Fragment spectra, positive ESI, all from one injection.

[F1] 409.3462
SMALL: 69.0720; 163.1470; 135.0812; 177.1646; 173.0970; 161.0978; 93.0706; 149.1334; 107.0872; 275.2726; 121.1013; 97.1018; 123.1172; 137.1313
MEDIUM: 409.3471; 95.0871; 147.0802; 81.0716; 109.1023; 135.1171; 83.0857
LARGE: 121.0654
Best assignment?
C29H45O+; most likely C29H44O as [M+H]+. No structure assigned. Class: Steroids and steroid derivatives. RT = 10.0 min.
Ranked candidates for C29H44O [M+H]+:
- C=C(C)C(CC)CCC(C)C1CCC2C3CCC4=CC(=O)C=CC4(C)C3CCC12C (in silico) (14%)
- none of these (86%)
Fragment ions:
- 83.0857 C6H11+
- 93.0706 C7H9+
- 95.0871 C7H11+
- 97.1018 C7H13+
- 107.0872 C8H11+
- 109.1023 C8H13+
- 121.0654 C8H9O+
- 121.1013 C9H13+
- 123.1172 C9H15+
- 135.0812 C9H11O+
- 135.1171 C10H15+
- 137.1313 C10H17+
- 147.0802 C10H11O+
- 149.1334 C11H17+
- 161.0978 C11H13O+
- 163.1470 C12H19+
- 173.0970 C12H13O+
- 177.1646 C13H21+
- 275.2726 C20H35+ loss of C9H10O
- 409.3471 C29H45O+ (precursor)

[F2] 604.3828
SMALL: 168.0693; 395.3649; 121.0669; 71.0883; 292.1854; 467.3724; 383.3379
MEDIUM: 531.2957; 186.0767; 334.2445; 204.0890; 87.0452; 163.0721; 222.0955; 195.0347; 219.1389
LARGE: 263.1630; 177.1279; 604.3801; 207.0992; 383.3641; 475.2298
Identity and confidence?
Cc1cc(CCC(=O)OCCOCCOCCOC(=O)CCc2cc(C)c(O)c(C(C)(C)C)c2)cc(C(C)(C)C)c1O or a close isomer (C34H50O8, [M+NH4]+). Class: Benzene and substituted derivatives. RT = 10.0 min.
Ranked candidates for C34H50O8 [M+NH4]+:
- Cc1cc(CCC(=O)OCCOCCOCCOC(=O)CCc2cc(C)c(O)c(C(C)(C)C)c2)cc(C(C)(C)C)c1O (38%)
- Cc1cc(O)c(C(C)(C)C)cc1CCC(=O)OCCOCCOCCOC(=O)CCc1cc(C(C)(C)C)c(O)cc1C (5%)
- none of these (57%)
Fragment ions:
- 87.0452 C4H7O2+
- 177.1279 C12H17O+
- 186.0767 C8H12NO4+
- 219.1389 C14H19O2+
- 263.1630 C16H23O3+
- 395.3649 C29H47+
- 467.3724 C28H51O5+ loss of C6H3NO3
- 475.2298 C26H35O8+ loss of C8H19N
- 531.2957 C30H43O8+ loss of C4H11N
- 604.3801 C34H54NO8+ (precursor)

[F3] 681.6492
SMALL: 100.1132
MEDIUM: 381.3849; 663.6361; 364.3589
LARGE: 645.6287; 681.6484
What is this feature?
C42H85N2O4+; most likely C42H84N2O4 as [M+H]+. No structure assigned. Class: Fatty Acyls. RT = 10.0 min.
Ranked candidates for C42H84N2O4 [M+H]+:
- CCCCCCC(O)CCCCCCCCCCC(=O)NCCCCCCNC(=O)CCCCCCCCCCC(O)CCCCCC (30%)
- CCCCCCCCC(O)CCCCCCCCC(=O)NCCCCCCNC(=O)CCCCCCCCC(O)CCCCCCCC (5%)
- none of these (65%)
Fragment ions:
- 100.1132 C6H14N+
- 364.3589 C24H46NO+
- 381.3849 C24H49N2O+
- 645.6287 C42H81N2O2+ loss of 2 H2O
- 663.6361 C42H83N2O3+ loss of H2O
- 681.6484 C42H85N2O4+ (precursor)

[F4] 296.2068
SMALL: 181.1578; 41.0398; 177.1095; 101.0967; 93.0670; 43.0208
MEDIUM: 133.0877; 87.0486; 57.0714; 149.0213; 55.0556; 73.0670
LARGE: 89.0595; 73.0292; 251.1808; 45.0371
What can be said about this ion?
Ion formula C13H30NO6+; adduct and structure open. RT = 10.0 min.
Fragment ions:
- 41.0398 C3H5+
- 55.0556 C4H7+
- 57.0714 C4H9+
- 73.0292 C3H5O2+
- 89.0595 C4H9O2+
- 181.1578 C12H21O+ loss of CH9NO5

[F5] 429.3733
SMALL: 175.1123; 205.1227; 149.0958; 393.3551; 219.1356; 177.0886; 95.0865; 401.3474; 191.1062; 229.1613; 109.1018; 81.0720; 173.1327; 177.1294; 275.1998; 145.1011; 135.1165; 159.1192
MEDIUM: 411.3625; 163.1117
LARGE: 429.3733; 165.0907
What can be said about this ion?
Ion formula C29H49O2+; adduct and structure open. RT = 10.1 min.
Fragment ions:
- 95.0865 C7H11+
- 109.1018 C8H13+
- 135.1165 C10H15+
- 145.1011 C11H13+
- 149.0958 C10H13O+
- 163.1117 C11H15O+
- 165.0907 C10H13O2+
- 173.1327 C13H17+
- 175.1123 C12H15O+
- 191.1062 C12H15O2+
- 205.1227 C13H17O2+
- 275.1998 C18H27O2+ loss of C11H22
- 393.3551 C29H45+ loss of 2 H2O
- 411.3625 C29H47O+ loss of H2O
- 429.3733 C29H49O2+ (precursor)

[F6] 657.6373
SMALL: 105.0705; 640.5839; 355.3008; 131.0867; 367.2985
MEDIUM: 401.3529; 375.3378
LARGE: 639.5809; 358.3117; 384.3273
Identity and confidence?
No confident match or formula. RT = 10.1 min

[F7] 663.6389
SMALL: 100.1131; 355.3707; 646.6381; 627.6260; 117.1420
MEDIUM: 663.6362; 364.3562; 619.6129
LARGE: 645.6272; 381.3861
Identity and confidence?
Ion formula probably C42H83N2O3+. Class: Fatty Acyls. RT = 10.1 min.
Fragment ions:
- 100.1131 C6H14N+
- 355.3707 C22H47N2O+
- 364.3562 C24H46NO+
- 381.3861 C24H49N2O+
- 619.6129 C40H79N2O2+ loss of C2H4O
- 645.6272 C42H81N2O2+ loss of H2O
- 663.6362 C42H83N2O3+ (precursor)

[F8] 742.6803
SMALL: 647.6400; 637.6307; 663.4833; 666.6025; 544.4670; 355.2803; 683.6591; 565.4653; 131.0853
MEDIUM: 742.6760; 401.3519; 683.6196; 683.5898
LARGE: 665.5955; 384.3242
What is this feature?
Not annotated. RT = 10.1 min

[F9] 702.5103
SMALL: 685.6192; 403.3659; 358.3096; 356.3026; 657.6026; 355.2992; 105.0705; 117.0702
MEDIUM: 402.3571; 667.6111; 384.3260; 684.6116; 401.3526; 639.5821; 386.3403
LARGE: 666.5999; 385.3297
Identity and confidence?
No confident match or formula. RT = 10.2 min

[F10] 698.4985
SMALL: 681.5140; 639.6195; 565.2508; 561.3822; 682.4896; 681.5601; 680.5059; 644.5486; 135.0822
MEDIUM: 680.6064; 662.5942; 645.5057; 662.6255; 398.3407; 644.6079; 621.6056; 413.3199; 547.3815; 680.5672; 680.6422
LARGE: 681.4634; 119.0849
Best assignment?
Unassigned. RT = 10.3 min

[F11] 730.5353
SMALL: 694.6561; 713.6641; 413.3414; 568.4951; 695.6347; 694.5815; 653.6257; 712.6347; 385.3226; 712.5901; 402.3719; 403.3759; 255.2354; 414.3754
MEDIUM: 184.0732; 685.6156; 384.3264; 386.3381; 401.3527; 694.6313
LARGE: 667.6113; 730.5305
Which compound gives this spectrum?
No confident match or formula. RT = 10.3 min

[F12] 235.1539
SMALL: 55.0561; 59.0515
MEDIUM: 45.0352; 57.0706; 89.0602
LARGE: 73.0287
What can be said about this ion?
C11H23O5+; most likely C11H22O5 as [M+H]+. No structure assigned. Class: Carboxylic acids and derivatives. RT = 10.3 min.
Ranked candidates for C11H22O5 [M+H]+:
- 2-[2-(2-butoxyethoxy)ethoxy]ethyl formate, CCCCOCCOCCOCCOC=O (23%)
- none of these (77%)
Fragment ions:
- 57.0706 C4H9+ loss of C7H14O5
- 73.0287 C3H5O2+ loss of C8H18O3
- 89.0602 C4H9O2+ loss of C7H14O3

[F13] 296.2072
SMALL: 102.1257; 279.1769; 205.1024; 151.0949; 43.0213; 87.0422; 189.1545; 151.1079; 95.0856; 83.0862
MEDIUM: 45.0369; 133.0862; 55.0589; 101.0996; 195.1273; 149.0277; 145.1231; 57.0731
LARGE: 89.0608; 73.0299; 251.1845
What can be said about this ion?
Ion formula C13H30NO6+; adduct and structure open. RT = 10.3 min.
Fragment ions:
- 73.0299 C3H5O2+
- 89.0608 C4H9O2+
- 133.0862 C6H13O3+ loss of C7H17NO3
- 145.1231 C8H17O2+ loss of C5H13NO4
- 251.1845 C12H27O5+ loss of CH3NO

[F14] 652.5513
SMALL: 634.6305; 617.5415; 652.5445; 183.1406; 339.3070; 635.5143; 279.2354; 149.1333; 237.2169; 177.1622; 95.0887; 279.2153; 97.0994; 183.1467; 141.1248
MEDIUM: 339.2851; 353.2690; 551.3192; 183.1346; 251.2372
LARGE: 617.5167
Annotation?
C39H74NO6+; most likely C39H70O6 as [M+NH4]+. No structure assigned. Class: Glycerolipids. RT = 10.4 min.
Fragment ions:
- 149.1333 C11H17+
- 251.2372 C17H31O+
- 339.3070 C25H39+
- 353.2690 C21H37O4+
- 617.5167 C39H69O5+ loss of H2O + NH3

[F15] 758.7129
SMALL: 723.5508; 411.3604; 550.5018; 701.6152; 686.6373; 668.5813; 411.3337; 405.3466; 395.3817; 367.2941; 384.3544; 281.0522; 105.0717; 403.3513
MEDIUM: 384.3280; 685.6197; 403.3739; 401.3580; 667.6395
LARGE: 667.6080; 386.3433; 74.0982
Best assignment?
No annotation. RT = 10.4 min

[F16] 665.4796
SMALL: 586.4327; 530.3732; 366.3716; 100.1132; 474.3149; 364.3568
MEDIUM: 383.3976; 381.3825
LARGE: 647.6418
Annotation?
Not annotated. RT = 10.5 min

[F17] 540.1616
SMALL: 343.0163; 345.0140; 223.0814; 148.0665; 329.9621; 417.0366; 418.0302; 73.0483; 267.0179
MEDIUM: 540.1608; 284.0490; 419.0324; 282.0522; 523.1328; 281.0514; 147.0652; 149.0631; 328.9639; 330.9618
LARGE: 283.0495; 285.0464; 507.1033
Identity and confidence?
Not annotated. RT = 10.5 min

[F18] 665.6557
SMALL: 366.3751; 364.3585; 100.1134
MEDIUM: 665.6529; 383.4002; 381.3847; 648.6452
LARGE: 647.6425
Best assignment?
Ion formula C42H85N2O3+; adduct and structure open. Class: Fatty Acyls. RT = 10.5 min.
Fragment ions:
- 100.1134 C6H14N+
- 364.3585 C24H46NO+
- 366.3751 C24H48NO+
- 381.3847 C24H49N2O+
- 383.4002 C24H51N2O+
- 647.6425 C42H83N2O2+ loss of H2O
- 665.6529 C42H85N2O3+ (precursor)

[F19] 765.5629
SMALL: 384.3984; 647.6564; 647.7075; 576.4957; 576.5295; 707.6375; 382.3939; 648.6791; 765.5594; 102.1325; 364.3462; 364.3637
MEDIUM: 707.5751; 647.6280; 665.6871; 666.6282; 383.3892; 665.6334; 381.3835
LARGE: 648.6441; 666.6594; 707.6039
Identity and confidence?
Unassigned. RT = 10.5 min

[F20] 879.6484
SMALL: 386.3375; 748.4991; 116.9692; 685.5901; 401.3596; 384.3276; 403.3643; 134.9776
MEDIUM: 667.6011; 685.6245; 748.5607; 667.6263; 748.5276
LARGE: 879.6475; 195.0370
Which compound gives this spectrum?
No confident match or formula. RT = 10.5 min

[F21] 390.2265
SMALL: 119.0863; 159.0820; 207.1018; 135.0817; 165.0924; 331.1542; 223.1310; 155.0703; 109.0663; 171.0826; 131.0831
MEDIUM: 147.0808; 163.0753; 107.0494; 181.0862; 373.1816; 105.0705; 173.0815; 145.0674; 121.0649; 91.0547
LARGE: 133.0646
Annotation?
Ion formula C22H32NO5+; adduct and structure open. RT = 10.5 min.
Fragment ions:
- 91.0547 C7H7+
- 105.0705 C8H9+
- 107.0494 C7H7O+
- 109.0663 C7H9O+
- 119.0863 C9H11+
- 121.0649 C8H9O+
- 133.0646 C9H9O+
- 135.0817 C9H11O+
- 147.0808 C10H11O+
- 155.0703 C8H11O3+
- 159.0820 C11H11O+
- 163.0753 C10H11O2+
- 165.0924 C10H13O2+
- 173.0815 C8H13O4+
- 181.0862 C10H13O3+
- 207.1018 C12H15O3+ loss of C10H17NO2
- 331.1542 C19H23O5+ loss of C3H9N

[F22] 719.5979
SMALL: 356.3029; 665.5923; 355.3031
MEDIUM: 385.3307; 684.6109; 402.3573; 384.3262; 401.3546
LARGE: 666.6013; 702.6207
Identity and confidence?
Unassigned. RT = 10.6 min

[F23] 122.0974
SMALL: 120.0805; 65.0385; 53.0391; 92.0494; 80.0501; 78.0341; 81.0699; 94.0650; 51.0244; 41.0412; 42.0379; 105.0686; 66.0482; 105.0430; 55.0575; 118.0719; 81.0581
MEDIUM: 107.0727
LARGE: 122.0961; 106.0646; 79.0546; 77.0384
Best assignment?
C8H12N+; most likely C8H11N as [M+H]+. No structure assigned. Class: Pyridines and derivatives. RT = 10.6 min.
Ranked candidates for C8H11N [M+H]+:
- 2,4,6-Trimethylpyridine, Cc1cc(C)nc(C)c1 (15%)
- 2,3,6-trimethylpyridine, Cc1ccc(C)c(C)n1 (6%)
- 2,3,5-Trimethylpyridine, Cc1cnc(C)c(C)c1 (4%)
- none of these (75%)
Fragment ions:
- 51.0244 C4H3+ loss of C4H9N
- 53.0391 C4H5+ loss of C4H7N
- 65.0385 C5H5+ loss of C3H7N
- 77.0384 C6H5+ loss of C2H7N
- 78.0341 C5H4N+ loss of C3H8
- 79.0546 C6H7+ loss of C2H5N
- 80.0501 C5H6N+ loss of C3H6
- 81.0699 C6H9+ loss of C2H3N
- 92.0494 C6H6N+ loss of C2H6
- 94.0650 C6H8N+ loss of C2H4
- 105.0686 C8H9+ loss of NH3
- 106.0646 C7H8N+ loss of CH4
- 122.0961 C8H12N+ (precursor)

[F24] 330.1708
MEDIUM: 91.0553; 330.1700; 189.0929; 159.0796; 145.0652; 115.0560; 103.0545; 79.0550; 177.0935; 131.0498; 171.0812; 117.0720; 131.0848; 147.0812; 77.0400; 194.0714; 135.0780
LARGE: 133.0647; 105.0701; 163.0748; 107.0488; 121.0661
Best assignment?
[M+NH4]+ of C19H20O4. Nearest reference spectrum 2,2`-{Methylenebis[(4,1-phenylene)oxymethylene]}bis(oxirane), c1cc(OCC2CO2)ccc1Cc1ccc(OCC2CO2)cc1; the fit is partial, so an isomer is as likely. RT = 10.6 min.
Fragment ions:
- 77.0400 C6H5+
- 79.0550 C6H7+
- 91.0553 C7H7+
- 103.0545 C8H7+
- 107.0488 C7H7O+
- 121.0661 C8H9O+
- 133.0647 C9H9O+ loss of C10H15NO3
- 145.0652 C10H9O+ loss of C9H15NO3
- 147.0812 C10H11O+ loss of C9H13NO3
- 159.0796 C11H11O+ loss of C8H13NO3
- 163.0748 C10H11O2+ loss of C9H13NO2
- 171.0812 C12H11O+ loss of C7H13NO3
- 189.0929 C12H13O2+ loss of C7H11NO2
- 330.1700 C19H24NO4+ (precursor)

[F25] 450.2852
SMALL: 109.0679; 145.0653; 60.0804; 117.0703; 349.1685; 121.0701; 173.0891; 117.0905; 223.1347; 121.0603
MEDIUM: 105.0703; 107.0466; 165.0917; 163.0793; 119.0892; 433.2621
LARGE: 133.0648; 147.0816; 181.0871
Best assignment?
C25H40NO6+; most likely C25H36O6 as [M+NH4]+. No structure assigned. Class: Benzene and substituted derivatives. RT = 10.6 min.
Fragment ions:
- 105.0703 C8H9+
- 117.0703 C9H9+
- 117.0905 C6H13O2+
- 133.0648 C9H9O+
- 145.0653 C10H9O+
- 147.0816 C10H11O+
- 165.0917 C10H13O2+
- 181.0871 C10H13O3+
- 349.1685 C19H25O6+ loss of C6H15N
- 433.2621 C25H37O6+ loss of NH3

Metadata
Source given for the study: unidentified soil organisms
MS platform: TripleTOF 5600
Sample: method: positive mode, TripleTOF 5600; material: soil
Data set: Nitrogen deposition soil samples
Tags: untargeted soil metabolomics
Accession: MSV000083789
